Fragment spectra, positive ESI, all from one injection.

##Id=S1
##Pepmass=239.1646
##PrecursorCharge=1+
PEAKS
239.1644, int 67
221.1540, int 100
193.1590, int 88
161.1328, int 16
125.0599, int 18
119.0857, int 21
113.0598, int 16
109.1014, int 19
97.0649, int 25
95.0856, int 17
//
Composition C14H23O3+; not identified further. Observed at 392 s.
Peak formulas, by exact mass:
  239.1644 C14H23O3+ (precursor)
  221.1540 C14H21O2+ (loss of H2O)
  193.1590 C13H21O+ (loss of CH2O2)
  161.1328 C12H17+ (loss of C2H6O3)
  125.0599 C7H9O2+ (loss of C7H14O)
  119.0857 C9H11+ (loss of C5H12O3)
  113.0598 C6H9O2+ (loss of C8H14O)
  109.1014 C8H13+ (loss of C6H10O3)
  97.0649 C6H9O+ (loss of C8H14O2)
  95.0856 C7H11+ (loss of C7H12O3)

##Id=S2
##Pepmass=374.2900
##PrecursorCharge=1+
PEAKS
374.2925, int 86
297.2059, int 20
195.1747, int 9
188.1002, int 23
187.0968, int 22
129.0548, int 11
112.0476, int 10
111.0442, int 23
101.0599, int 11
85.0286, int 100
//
acylcarnitine; CAR 13:0;O; C20H39NO5; [M+H]+. Only the carbons, unsaturation and extra oxygens of the chain are known. Observed at 407 s.
Peak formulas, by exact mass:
  374.2925 C20H40NO5+ (precursor)
  297.2059 C17H29O4+ (loss of C3H11NO)
  195.1747 C13H23O+ (loss of C7H17NO4)
  187.0968 C9H15O4+ (loss of C11H25NO)
  129.0548 C6H9O3+
  111.0442 C6H7O2+
  101.0599 C5H9O2+
  85.0286 C4H5O2+

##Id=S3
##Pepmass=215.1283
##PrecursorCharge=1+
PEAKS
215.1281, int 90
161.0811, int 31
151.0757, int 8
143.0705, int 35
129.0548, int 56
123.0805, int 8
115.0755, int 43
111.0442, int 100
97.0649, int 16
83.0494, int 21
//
Composition C11H19O4+; not identified further. Observed at 364 s.
Peak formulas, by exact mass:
  215.1281 C11H19O4+ (precursor)
  161.0811 C7H13O4+ (loss of C4H6)
  151.0757 C9H11O2+ (loss of C2H8O2)
  143.0705 C7H11O3+ (loss of C4H8O)
  129.0548 C6H9O3+ (loss of C5H10O)
  123.0805 C8H11O+ (loss of C3H8O3)
  115.0755 C6H11O2+ (loss of C5H8O2)
  111.0442 C6H7O2+ (loss of C5H12O2)
  97.0649 C6H9O+ (loss of C5H10O3)
  83.0494 C5H7O+ (loss of C6H12O3)

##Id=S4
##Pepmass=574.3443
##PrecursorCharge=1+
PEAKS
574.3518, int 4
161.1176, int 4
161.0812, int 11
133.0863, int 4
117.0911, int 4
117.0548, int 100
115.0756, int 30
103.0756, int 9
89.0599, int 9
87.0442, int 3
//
Likely formula C25H48O13 ([M+NH4]+, ion C25H52NO13+). Likely class: Carboxylic acids and derivatives. Observed at 427 s.
Peak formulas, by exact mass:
  161.0812 C7H13O4+
  133.0863 C6H13O3+
  117.0911 C6H13O2+
  117.0548 C5H9O3+
  115.0756 C6H11O2+
  103.0756 C5H11O2+
  89.0599 C4H9O2+
Structure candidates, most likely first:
  42% C=COCCOCCOCCOCCOCCOCCOCCOCCOCCOCCOCC(=O)OC as [M+NH4]+
  8% CCCC(=O)OCCOCCOCCOCCOCCOCCOCCOCCOCCOCC(=O)OC as [M+NH4]+
  8% C=COCCOCCOCCOCCOCCOCCOCCOCCOCCOCCOCCC(=O)O as [M+NH4]+
  4% COC(=O)COCCOCCOCCOCCOCCOCCOCCOCCOCC(=O)OC(C)(C)C as [M+NH4]+
  4% COC(=O)COCCOCCOCCOCCOCCOCCOCCOCCOCCOCCOCCN as [M+H]+
  34% none of these

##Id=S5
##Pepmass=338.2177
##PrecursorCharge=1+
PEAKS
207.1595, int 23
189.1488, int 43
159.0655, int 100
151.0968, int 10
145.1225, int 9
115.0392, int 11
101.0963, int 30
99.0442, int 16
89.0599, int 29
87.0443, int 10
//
Likely formula C15H28O7 ([M+NH4]+, ion C15H32NO7+). Observed at 424 s.
Peak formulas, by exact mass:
  207.1595 C10H23O4+ (loss of C5H9NO3)
  189.1488 C10H21O3+ (loss of C5H11NO4)
  159.0655 C7H11O4+ (loss of C8H21NO3)
  151.0968 C6H15O4+ (loss of C9H17NO3)
  145.1225 C8H17O2+ (loss of C7H15NO5)
  115.0392 C5H7O3+
  101.0963 C6H13O+
  99.0442 C5H7O2+
  89.0599 C4H9O2+
  87.0443 C4H7O2+
Structure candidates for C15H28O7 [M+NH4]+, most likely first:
  7% CCCCOCCOCCOCCOC(=O)CCCC(=O)O (in silico)
  4% CCCCOCCOCCOCCOC(=O)C(C)OC(C)=O (in silico)
  89% none of these

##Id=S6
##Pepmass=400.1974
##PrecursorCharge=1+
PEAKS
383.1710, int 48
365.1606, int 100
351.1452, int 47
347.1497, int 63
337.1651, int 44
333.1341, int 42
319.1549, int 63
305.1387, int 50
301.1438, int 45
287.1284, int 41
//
Likely formula C19H26O8 ([M+NH4]+, ion C19H30NO8+). Observed at 372 s.
Peak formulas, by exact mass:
  383.1710 C19H27O8+ (loss of NH3)
  365.1606 C19H25O7+ (loss of H2O + NH3)
  351.1452 C18H23O7+ (loss of CH7NO)
  347.1497 C19H23O6+ (loss of 2 H2O + NH3)
  337.1651 C18H25O6+ (loss of CH5NO2)
  333.1341 C18H21O6+ (loss of CH9NO2)
  319.1549 C18H23O5+ (loss of CH7NO3)
  305.1387 C17H21O5+ (loss of C2H9NO3)
  301.1438 C18H21O4+ (loss of CH9NO4)
  287.1284 C17H19O4+ (loss of C2H11NO4)

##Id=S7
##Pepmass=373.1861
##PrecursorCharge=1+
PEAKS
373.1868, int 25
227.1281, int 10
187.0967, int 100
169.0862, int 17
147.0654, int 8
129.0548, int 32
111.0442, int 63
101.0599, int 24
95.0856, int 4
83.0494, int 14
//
Composition C18H29O8+; not identified further. Observed at 402 s.
Peak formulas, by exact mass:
  373.1868 C18H29O8+ (precursor)
  227.1281 C12H19O4+ (loss of C6H10O4)
  187.0967 C9H15O4+ (loss of C9H14O4)
  169.0862 C9H13O3+
  147.0654 C6H11O4+
  129.0548 C6H9O3+
  111.0442 C6H7O2+
  101.0599 C5H9O2+
  83.0494 C5H7O+

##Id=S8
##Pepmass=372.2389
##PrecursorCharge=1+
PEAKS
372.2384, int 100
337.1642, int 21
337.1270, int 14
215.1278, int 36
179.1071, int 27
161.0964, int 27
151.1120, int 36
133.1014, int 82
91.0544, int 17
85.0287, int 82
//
[M+H]+ of CAR 12:2;O2, C19H33NO6 (rule-based lipid annotation). Only the carbons, unsaturation and extra oxygens of the chain are known. Observed at 378 s.
Peak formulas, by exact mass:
  372.2384 C19H34NO6+ (precursor)
  215.1278 C11H19O4+ (loss of C8H15NO2)
  179.1071 C11H15O2+ (loss of C8H19NO4)
  161.0964 C11H13O+
  151.1120 C10H15O+
  133.1014 C10H13+
  91.0544 C7H7+
  85.0287 C4H5O2+

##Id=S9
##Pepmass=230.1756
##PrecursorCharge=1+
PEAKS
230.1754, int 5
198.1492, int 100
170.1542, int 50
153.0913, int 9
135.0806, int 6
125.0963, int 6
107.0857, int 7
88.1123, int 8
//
Likely formula C12H23NO3 ([M+H]+, ion C12H24NO3+). Likely class: Fatty Acyls. Observed at 426 s.
Peak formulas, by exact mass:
  230.1754 C12H24NO3+ (precursor)
  198.1492 C11H20NO2+ (loss of CH4O)
  170.1542 C10H20NO+ (loss of C2H4O2)
  153.0913 C9H13O2+ (loss of C3H11NO)
  135.0806 C9H11O+ (loss of C3H13NO2)
  125.0963 C8H13O+ (loss of C4H11NO2)
  107.0857 C8H11+ (loss of C4H13NO3)
  88.1123 C5H14N+ (loss of C7H10O3)

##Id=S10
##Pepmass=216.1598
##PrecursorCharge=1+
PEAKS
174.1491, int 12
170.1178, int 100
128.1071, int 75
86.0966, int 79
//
C11H21NO3, seen as [M+H]+; assigned to Ethyl 3-(N-butylacetamido)propionate, CCCCN(CCC(=O)OCC)C(C)=O. Observed at 416 s.
Peak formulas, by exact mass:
  174.1491 C9H20NO2+ (loss of C2H2O)
  170.1178 C9H16NO2+ (loss of C2H6O)
  128.1071 C7H14NO+ (piece *CN(CCCC)C(C)=O)
  86.0966 C5H12N+ (loss of C6H10O3)
Structure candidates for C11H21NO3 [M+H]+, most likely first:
  96% Ethyl 3-(N-butylacetamido)propionate, CCCCN(CCC(=O)OCC)C(C)=O
  4% none of these

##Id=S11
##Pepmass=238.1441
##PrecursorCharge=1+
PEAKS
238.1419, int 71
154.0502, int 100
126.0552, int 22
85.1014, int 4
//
Unknown. Observed at 388 s.

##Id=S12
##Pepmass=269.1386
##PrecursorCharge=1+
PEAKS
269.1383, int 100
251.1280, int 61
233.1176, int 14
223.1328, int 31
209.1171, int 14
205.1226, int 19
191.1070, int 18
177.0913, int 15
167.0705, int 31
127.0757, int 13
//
Composition C14H21O5+; not identified further. Observed at 396 s.
Peak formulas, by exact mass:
  269.1383 C14H21O5+ (precursor)
  251.1280 C14H19O4+ (loss of H2O)
  233.1176 C14H17O3+ (loss of 2 H2O)
  223.1328 C13H19O3+ (loss of CH2O2)
  209.1171 C12H17O3+ (loss of C2H4O2)
  205.1226 C13H17O2+ (loss of CH2O2 + H2O)
  191.1070 C12H15O2+ (loss of C2H6O3)
  177.0913 C11H13O2+ (loss of C3H8O3)
  167.0705 C9H11O3+ (loss of C5H10O2)
  127.0757 C7H11O2+ (loss of C7H10O3)

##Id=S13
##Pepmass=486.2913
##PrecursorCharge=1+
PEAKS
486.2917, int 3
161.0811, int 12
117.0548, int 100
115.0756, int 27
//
Likely formula C21H40O11 ([M+NH4]+, ion C21H44NO11+). Observed at 416 s.
Peak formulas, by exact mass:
  486.2917 C21H44NO11+ (precursor)
  161.0811 C7H13O4+
  117.0548 C5H9O3+
  115.0756 C6H11O2+
Structure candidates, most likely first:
  50% C=COCCOCCOCCOCCOCCOCCOCCOCCOCC(=O)OC as [M+NH4]+
  5% COC(=O)COCCOCCOCCOCCOCCOCCOCCOCCOCCN as [M+H]+
  45% none of these

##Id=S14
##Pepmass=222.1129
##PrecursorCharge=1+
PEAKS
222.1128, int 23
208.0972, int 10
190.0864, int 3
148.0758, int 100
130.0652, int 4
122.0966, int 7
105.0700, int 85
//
Likely formula C12H15NO3 ([M+H]+, ion C12H16NO3+). Observed at 354 s.
Peak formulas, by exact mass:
  222.1128 C12H16NO3+ (precursor)
  208.0972 C11H14NO3+ (loss of CH2)
  148.0758 C9H10NO+ (loss of C3H6O2)
  122.0966 C8H12N+ (loss of C4H4O3)
  105.0700 C8H9+ (loss of C4H7NO3)
Structure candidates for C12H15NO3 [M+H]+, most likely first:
  18% methyl 3-oxo-3-(2-phenylethylamino)propanoate, COC(=O)CC(=O)NCCc1ccccc1
  4% O=C(O)CCC(=O)NCCc1ccccc1
  78% none of these

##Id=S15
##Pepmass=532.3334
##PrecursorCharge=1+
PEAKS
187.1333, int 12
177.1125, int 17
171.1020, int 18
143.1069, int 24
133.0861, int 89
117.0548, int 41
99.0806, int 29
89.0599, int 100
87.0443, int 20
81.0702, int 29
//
Likely formula C23H46O12 ([M+NH4]+, ion C23H50NO12+). Observed at 361 s.
Peak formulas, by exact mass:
  187.1333 C10H19O3+
  177.1125 C8H17O4+
  171.1020 C9H15O3+
  143.1069 C8H15O2+
  133.0861 C6H13O3+
  117.0548 C5H9O3+
  99.0806 C6H11O+
  89.0599 C4H9O2+
  87.0443 C4H7O2+
  81.0702 C6H9+

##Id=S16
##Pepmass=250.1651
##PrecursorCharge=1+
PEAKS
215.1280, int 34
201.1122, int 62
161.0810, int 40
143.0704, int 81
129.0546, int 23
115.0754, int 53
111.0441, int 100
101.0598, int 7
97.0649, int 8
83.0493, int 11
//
Composition C11H24NO5+; not identified further. Observed at 357 s.
Peak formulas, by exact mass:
  215.1280 C11H19O4+ (loss of H2O + NH3)
  201.1122 C10H17O4+ (loss of CH7NO)
  161.0810 C7H13O4+ (loss of C4H11NO)
  129.0546 C6H9O3+ (loss of C5H15NO2)
  115.0754 C6H11O2+ (loss of C5H13NO3)
  111.0441 C6H7O2+ (loss of C5H17NO3)
  101.0598 C5H9O2+ (loss of C6H15NO3)
  97.0649 C6H9O+ (loss of C5H15NO4)
  83.0493 C5H7O+ (loss of C6H17NO4)

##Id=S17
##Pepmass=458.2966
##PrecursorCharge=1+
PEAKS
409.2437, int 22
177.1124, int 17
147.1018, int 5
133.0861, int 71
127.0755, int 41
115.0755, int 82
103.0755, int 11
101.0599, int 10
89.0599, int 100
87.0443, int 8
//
Likely formula C20H40O10 ([M+NH4]+, ion C20H44NO10+). Observed at 351 s.
Peak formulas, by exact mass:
  409.2437 C19H37O9+ (loss of CH7NO)
  177.1124 C8H17O4+
  147.1018 C7H15O3+
  133.0861 C6H13O3+
  127.0755 C7H11O2+
  115.0755 C6H11O2+
  103.0755 C5H11O2+
  101.0599 C5H9O2+
  89.0599 C4H9O2+
  87.0443 C4H7O2+

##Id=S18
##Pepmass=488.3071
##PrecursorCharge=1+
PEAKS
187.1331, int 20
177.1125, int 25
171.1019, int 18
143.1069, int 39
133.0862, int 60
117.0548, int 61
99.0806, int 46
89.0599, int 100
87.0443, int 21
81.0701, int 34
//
Likely formula C21H42O11 ([M+NH4]+, ion C21H46NO11+). Observed at 351 s.
Peak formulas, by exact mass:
  187.1331 C10H19O3+
  177.1125 C8H17O4+
  171.1019 C9H15O3+
  143.1069 C8H15O2+
  133.0862 C6H13O3+
  117.0548 C5H9O3+
  99.0806 C6H11O+
  89.0599 C4H9O2+
  87.0443 C4H7O2+
  81.0701 C6H9+

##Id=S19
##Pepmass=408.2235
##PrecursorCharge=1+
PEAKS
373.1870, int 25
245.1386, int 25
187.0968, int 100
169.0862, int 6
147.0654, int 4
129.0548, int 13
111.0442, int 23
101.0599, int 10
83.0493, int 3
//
Likely formula C18H30O9 ([M+NH4]+, ion C18H34NO9+). Observed at 404 s.
Peak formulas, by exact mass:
  373.1870 C18H29O8+ (loss of H2O + NH3)
  245.1386 C12H21O5+ (loss of C6H13NO4)
  187.0968 C9H15O4+
  169.0862 C9H13O3+
  129.0548 C6H9O3+
  111.0442 C6H7O2+
  101.0599 C5H9O2+
Structure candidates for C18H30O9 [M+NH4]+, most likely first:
  19% CC(COC(=O)CCCCC(=O)O)OCC(C)OC(=O)CCCCC(=O)O
  8% CC(COCC(C)OC(=O)CCCCC(=O)O)OC(=O)CCCCC(=O)O (in silico)
  73% none of these

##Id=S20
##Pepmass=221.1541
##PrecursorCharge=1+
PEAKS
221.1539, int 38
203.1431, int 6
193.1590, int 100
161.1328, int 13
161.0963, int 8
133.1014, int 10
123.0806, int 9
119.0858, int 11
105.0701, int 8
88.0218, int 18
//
Composition C14H21O2+; not identified further. Observed at 392 s.
Peak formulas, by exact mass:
  221.1539 C14H21O2+ (precursor)
  203.1431 C14H19O+ (loss of H2O)
  193.1590 C13H21O+ (loss of CO)
  161.1328 C12H17+ (loss of C2H4O2)
  161.0963 C11H13O+ (loss of C3H8O)
  133.1014 C10H13+ (loss of C4H8O2)
  123.0806 C8H11O+ (loss of C6H10O)
  119.0858 C9H11+ (loss of C5H10O2)
  105.0701 C8H9+ (loss of C6H12O2)

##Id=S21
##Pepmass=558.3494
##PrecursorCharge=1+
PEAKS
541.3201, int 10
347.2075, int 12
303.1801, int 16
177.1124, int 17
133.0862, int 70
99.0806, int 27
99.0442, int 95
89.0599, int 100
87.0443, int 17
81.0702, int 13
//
Likely formula C25H48O12 ([M+NH4]+, ion C25H52NO12+). Observed at 395 s.
Peak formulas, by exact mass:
  303.1801 C15H27O6+
  177.1124 C8H17O4+
  133.0862 C6H13O3+
  99.0806 C6H11O+
  99.0442 C5H7O2+
  89.0599 C4H9O2+
  87.0443 C4H7O2+
  81.0702 C6H9+

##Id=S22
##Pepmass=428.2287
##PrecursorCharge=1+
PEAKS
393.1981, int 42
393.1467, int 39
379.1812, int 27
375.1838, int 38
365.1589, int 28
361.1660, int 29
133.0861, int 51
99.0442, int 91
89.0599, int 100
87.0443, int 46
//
Likely formula C21H30O8 ([M+NH4]+, ion C21H34NO8+). Observed at 409 s.
Peak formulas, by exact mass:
  365.1589 C19H25O7+ (loss of C2H9NO)
  361.1660 C20H25O6+ (loss of CH9NO2)
  133.0861 C6H13O3+
  99.0442 C5H7O2+
  89.0599 C4H9O2+
  87.0443 C4H7O2+

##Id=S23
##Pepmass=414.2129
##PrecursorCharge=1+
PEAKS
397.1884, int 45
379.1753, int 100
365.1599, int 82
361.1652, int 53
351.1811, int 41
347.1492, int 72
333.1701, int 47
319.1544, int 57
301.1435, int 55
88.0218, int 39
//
Likely formula C20H28O8 ([M+NH4]+, ion C20H32NO8+). Observed at 427 s.
Peak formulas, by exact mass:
  379.1753 C20H27O7+ (loss of H2O + NH3)
  365.1599 C19H25O7+ (loss of CH7NO)
  361.1652 C20H25O6+ (loss of 2 H2O + NH3)
  351.1811 C19H27O6+ (loss of CH5NO2)
  347.1492 C19H23O6+ (loss of CH9NO2)
  333.1701 C19H25O5+ (loss of CH7NO3)
  319.1544 C18H23O5+ (loss of C2H9NO3)
  301.1435 C18H21O4+ (loss of C2H11NO4)

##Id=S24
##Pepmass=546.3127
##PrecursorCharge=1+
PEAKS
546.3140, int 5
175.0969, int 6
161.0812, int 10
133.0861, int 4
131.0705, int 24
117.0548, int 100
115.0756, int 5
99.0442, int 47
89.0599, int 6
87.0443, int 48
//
Likely formula C23H44O13 ([M+NH4]+, ion C23H48NO13+). Observed at 355 s.
Peak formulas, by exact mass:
  546.3140 C23H48NO13+ (precursor)
  175.0969 C8H15O4+
  161.0812 C7H13O4+
  131.0705 C6H11O3+
  117.0548 C5H9O3+
  115.0756 C6H11O2+
  99.0442 C5H7O2+
  89.0599 C4H9O2+
  87.0443 C4H7O2+
Structure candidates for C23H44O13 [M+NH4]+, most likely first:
  18% COC(=O)CCOCCOCCOCCOCCOCCOCCOCCOCCOCCC(=O)O
  6% COC(=O)CCOCCOCCOCCOCCOCCOCCOCCOCCOCC(=O)OC
  76% none of these

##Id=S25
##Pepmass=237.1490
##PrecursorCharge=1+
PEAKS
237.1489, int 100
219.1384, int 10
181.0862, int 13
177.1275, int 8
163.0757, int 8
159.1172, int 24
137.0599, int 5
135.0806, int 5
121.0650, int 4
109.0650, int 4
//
Likely formula C14H20O3 ([M+H]+, ion C14H21O3+). Observed at 397 s.
Peak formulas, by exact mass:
  237.1489 C14H21O3+ (precursor)
  219.1384 C14H19O2+ (loss of H2O)
  181.0862 C10H13O3+ (loss of C4H8)
  177.1275 C12H17O+ (loss of C2H4O2)
  163.0757 C10H11O2+ (loss of C4H10O)
  159.1172 C12H15+ (loss of C2H6O3)
  137.0599 C8H9O2+ (loss of C6H12O)
  135.0806 C9H11O+ (loss of C5H10O2)
  121.0650 C8H9O+ (loss of C6H12O2)
  109.0650 C7H9O+ (loss of C7H12O2)

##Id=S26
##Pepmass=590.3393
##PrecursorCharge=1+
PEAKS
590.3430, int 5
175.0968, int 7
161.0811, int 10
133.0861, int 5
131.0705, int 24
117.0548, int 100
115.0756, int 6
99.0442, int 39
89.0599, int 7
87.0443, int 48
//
Likely formula C25H48O14 ([M+NH4]+, ion C25H52NO14+). Observed at 364 s.
Peak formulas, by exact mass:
  590.3430 C25H52NO14+ (precursor)
  175.0968 C8H15O4+
  161.0811 C7H13O4+
  133.0861 C6H13O3+
  131.0705 C6H11O3+
  117.0548 C5H9O3+
  115.0756 C6H11O2+
  99.0442 C5H7O2+
  89.0599 C4H9O2+
  87.0443 C4H7O2+
Structure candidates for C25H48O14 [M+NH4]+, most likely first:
  26% COC(=O)CCOCCOCCOCCOCCOCCOCCOCCOCCOCCOCCC(=O)O
  5% CC(=O)OCCOCCOCCOCCOCCOCCOCCOCCOCCOCCOCCC(=O)O
  3% COC(=O)CCOCCOCCOCCOCCOCCOCCOCCOCCOCCOCC(=O)OC
  66% none of these

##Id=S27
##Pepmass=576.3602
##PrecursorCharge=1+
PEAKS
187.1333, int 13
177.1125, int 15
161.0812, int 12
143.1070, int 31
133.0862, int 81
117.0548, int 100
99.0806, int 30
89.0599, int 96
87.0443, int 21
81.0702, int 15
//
Likely formula C25H50O13 ([M+NH4]+, ion C25H54NO13+). Observed at 366 s.
Peak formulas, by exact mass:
  187.1333 C10H19O3+
  177.1125 C8H17O4+
  161.0812 C7H13O4+
  143.1070 C8H15O2+
  133.0862 C6H13O3+
  117.0548 C5H9O3+
  99.0806 C6H11O+
  89.0599 C4H9O2+
  87.0443 C4H7O2+
  81.0702 C6H9+

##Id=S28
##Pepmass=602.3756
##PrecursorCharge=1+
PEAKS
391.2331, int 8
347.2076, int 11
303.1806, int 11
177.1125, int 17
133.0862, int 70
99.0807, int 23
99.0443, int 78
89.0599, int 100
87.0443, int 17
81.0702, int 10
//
Likely formula C27H52O13 ([M+NH4]+, ion C27H56NO13+). Observed at 401 s.
Peak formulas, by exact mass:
  303.1806 C15H27O6+
  177.1125 C8H17O4+
  133.0862 C6H13O3+
  99.0807 C6H11O+
  99.0443 C5H7O2+
  89.0599 C4H9O2+
  87.0443 C4H7O2+
  81.0702 C6H9+

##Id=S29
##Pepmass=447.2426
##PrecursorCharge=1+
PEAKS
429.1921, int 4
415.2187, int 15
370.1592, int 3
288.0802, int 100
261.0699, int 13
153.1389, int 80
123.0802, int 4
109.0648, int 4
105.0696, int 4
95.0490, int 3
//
No annotation. Observed at 410 s.

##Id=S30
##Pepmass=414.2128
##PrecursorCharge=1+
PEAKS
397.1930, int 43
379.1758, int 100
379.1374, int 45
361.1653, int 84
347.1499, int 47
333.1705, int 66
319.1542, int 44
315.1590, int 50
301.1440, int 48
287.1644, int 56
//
Likely formula C20H28O8 ([M+NH4]+, ion C20H32NO8+). Observed at 377 s.
Peak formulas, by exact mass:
  379.1758 C20H27O7+ (loss of H2O + NH3)
  361.1653 C20H25O6+ (loss of 2 H2O + NH3)
  347.1499 C19H23O6+ (loss of CH9NO2)
  333.1705 C19H25O5+ (loss of CH7NO3)
  319.1542 C18H23O5+ (loss of C2H9NO3)
  315.1590 C19H23O4+ (loss of CH9NO4)
  301.1440 C18H21O4+ (loss of C2H11NO4)
  287.1644 C18H23O3+ (loss of C2H9NO5)

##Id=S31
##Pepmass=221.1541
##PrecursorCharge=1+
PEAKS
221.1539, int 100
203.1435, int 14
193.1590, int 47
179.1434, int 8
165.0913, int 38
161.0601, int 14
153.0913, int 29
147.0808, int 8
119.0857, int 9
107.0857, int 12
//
Composition C14H21O2+; not identified further. Observed at 427 s.
Peak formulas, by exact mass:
  221.1539 C14H21O2+ (precursor)
  203.1435 C14H19O+ (loss of H2O)
  193.1590 C13H21O+ (loss of CO)
  179.1434 C12H19O+ (loss of C2H2O)
  165.0913 C10H13O2+ (loss of C4H8)
  153.0913 C9H13O2+ (loss of C5H8)
  147.0808 C10H11O+ (loss of C4H10O)
  119.0857 C9H11+ (loss of C5H10O2)
  107.0857 C8H11+ (loss of C6H10O2)

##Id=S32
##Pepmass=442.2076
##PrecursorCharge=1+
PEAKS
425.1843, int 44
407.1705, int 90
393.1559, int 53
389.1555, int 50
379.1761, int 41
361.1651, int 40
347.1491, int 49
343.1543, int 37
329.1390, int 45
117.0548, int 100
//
Composition C21H32NO9+; not identified further. Observed at 385 s.
Peak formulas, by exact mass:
  407.1705 C21H27O8+ (loss of H2O + NH3)
  393.1559 C20H25O8+ (loss of CH7NO)
  379.1761 C20H27O7+ (loss of CH5NO2)
  361.1651 C20H25O6+ (loss of CH7NO3)
  347.1491 C19H23O6+ (loss of C2H9NO3)
  343.1543 C20H23O5+ (loss of CH9NO4)
  329.1390 C19H21O5+ (loss of C2H11NO4)
  117.0548 C5H9O3+

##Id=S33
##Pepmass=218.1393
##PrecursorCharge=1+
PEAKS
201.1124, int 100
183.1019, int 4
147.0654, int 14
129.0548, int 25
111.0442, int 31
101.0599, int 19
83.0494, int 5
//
Composition C10H20NO4+; not identified further. Observed at 380 s.
Peak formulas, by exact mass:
  201.1124 C10H17O4+ (loss of NH3)
  183.1019 C10H15O3+ (loss of H2O + NH3)
  147.0654 C6H11O4+ (loss of C4H9N)
  129.0548 C6H9O3+ (loss of C4H11NO)
  111.0442 C6H7O2+ (loss of C4H13NO2)
  101.0599 C5H9O2+ (loss of C5H11NO2)
  83.0494 C5H7O+ (loss of C5H13NO3)

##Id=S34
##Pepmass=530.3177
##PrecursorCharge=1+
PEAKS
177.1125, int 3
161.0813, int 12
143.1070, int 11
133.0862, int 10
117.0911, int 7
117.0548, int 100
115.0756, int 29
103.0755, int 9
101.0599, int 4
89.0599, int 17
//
Likely formula C23H44O12 ([M+NH4]+, ion C23H48NO12+). Likely class: Carboxylic acids and derivatives. Observed at 423 s.
Peak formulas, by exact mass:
  161.0813 C7H13O4+
  143.1070 C8H15O2+
  133.0862 C6H13O3+
  117.0911 C6H13O2+
  117.0548 C5H9O3+
  115.0756 C6H11O2+
  103.0755 C5H11O2+
  89.0599 C4H9O2+
Structure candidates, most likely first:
  39% C=COCCOCCOCCOCCOCCOCCOCCOCCOCCOCC(=O)OC as [M+NH4]+
  3% COC(=O)COCCOCCOCCOCCOCCOCCOCCOCCOCCOCCN as [M+H]+
  3% COC(=O)COCCOCCOCCOCCOCCOCCOCCOCC(=O)OC(C)(C)C as [M+NH4]+
  55% none of these

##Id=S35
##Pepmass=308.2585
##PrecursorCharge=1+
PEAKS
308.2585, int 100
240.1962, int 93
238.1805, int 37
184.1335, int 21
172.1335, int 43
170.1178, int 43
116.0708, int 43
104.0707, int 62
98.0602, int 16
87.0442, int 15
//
Composition C19H34NO2+; not identified further. Observed at 420 s.
Peak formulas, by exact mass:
  308.2585 C19H34NO2+ (precursor)
  240.1962 C14H26NO2+ (loss of C5H8)
  238.1805 C14H24NO2+ (loss of C5H10)
  184.1335 C10H18NO2+ (loss of C9H16)
  172.1335 C9H18NO2+ (loss of C10H16)
  170.1178 C9H16NO2+ (loss of C10H18)
  116.0708 C5H10NO2+ (loss of C14H24)
  104.0707 C4H10NO2+
  98.0602 C5H8NO+
  87.0442 C4H7O2+

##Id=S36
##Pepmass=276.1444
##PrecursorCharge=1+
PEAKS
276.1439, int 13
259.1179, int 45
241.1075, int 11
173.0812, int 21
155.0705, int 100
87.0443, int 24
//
Composition C12H22NO6+; not identified further. Observed at 412 s.
Peak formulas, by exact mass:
  276.1439 C12H22NO6+ (precursor)
  259.1179 C12H19O6+ (loss of NH3)
  241.1075 C12H17O5+ (loss of H2O + NH3)
  173.0812 C8H13O4+ (loss of C4H9NO2)
  155.0705 C8H11O3+ (loss of C4H11NO3)
  87.0443 C4H7O2+ (loss of C8H15NO4)

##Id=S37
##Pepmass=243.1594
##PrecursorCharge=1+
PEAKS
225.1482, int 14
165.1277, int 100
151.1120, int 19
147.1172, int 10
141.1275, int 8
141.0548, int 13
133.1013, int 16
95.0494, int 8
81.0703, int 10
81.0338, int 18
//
Likely formula C13H22O4 ([M+H]+, ion C13H23O4+). Observed at 399 s.
Peak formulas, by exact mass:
  225.1482 C13H21O3+ (loss of H2O)
  165.1277 C11H17O+ (loss of C2H6O3)
  151.1120 C10H15O+ (loss of C3H8O3)
  147.1172 C11H15+ (loss of C2H8O4)
  141.1275 C9H17O+ (loss of C4H6O3)
  141.0548 C7H9O3+ (loss of C6H14O)
  133.1013 C10H13+ (loss of C3H10O4)
  95.0494 C6H7O+ (loss of C7H16O3)
  81.0703 C6H9+ (loss of C7H14O4)
  81.0338 C5H5O+ (loss of C8H18O3)

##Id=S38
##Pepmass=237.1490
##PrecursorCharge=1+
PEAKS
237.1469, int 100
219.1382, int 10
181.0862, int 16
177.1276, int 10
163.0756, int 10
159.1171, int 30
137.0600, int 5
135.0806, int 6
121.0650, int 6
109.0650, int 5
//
No annotation. Observed at 367 s.

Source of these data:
Source given for the study: environmental samples
Instrument: Q Exactive
Extract: solid-phase extraction (PPL)
Material: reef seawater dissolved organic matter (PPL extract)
Setting: coral reef, Moorea
Project: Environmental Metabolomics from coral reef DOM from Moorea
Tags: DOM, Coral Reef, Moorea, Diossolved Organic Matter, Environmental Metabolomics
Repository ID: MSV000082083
